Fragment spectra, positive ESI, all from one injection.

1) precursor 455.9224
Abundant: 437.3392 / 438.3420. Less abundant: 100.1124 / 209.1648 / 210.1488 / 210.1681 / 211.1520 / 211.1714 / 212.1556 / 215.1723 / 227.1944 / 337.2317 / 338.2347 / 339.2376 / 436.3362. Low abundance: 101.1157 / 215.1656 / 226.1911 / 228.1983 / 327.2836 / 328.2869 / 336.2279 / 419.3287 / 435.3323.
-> No confident match or formula. tR 554 s.

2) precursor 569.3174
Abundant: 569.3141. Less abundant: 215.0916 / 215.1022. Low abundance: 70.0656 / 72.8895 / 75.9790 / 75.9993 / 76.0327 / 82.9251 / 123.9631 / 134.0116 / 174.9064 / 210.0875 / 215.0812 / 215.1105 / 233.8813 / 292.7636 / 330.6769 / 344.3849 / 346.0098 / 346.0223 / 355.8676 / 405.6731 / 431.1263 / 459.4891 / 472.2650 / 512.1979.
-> No annotation. tR 541 s.

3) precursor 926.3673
Abundant: 167.0702 [C9H11O3+] / 337.1068 [C20H17O5+] / 339.1224 [C20H19O5+] / 351.1225 [C21H19O5+] / 369.1329 [C21H21O6+]. Less abundant: 151.0386 [C8H7O3+] / 175.0753 [C11H11O2+] / 191.0701 [C11H11O3+] / 319.0960 [C20H15O4+] / 357.1331 [C20H21O6+] / 387.1434 [C21H23O7+]. Low abundance: 137.0595 [C8H9O2+] / 153.0545 [C8H9O3+] / 193.0858 [C11H13O3+] / 263.0910 [C14H15O5+] / 304.3775 / 309.1118 [C19H17O4+] / 321.1121 [C20H17O4+] / 323.1274 [C20H19O4+] / 341.1375 [C20H21O5+] / 353.1376 [C21H21O5+] / 355.1172 [C20H19O6+].
-> C43H60NO21+; most likely C43H56O21 as [M+NH4]+. No structure assigned. Confidence 0.92. tR 548 s.

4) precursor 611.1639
Abundant: 215.0982 / 303.0498 [C15H11O7+]. Less abundant: 85.0289 [C4H5O2+] / 215.1045 / 287.0547 [C15H11O6+]. Low abundance: 69.9395 / 71.0498 [C4H7O+] / 86.0969 / 129.0547 [C6H9O3+] / 156.8480 / 229.1545 / 244.0924 / 249.1116 [C14H17O4+] / 279.1340 / 406.4082 / 406.4579 / 406.4811.
-> The ion is C27H31O16+. Likely class: Flavonoids. Confidence 0.96. tR 540 s.

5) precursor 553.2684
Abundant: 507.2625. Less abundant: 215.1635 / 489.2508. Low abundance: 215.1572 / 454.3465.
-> Unassigned. tR 554 s.

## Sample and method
Species: Euploea core
MS platform: Q Exactive
Study design: Untargeted metabolomics of a gut segment (midgut, MG1) from the butterfly Euploea core.
Study: Euploeacore ECMG1gutsegment untargeted mzxml
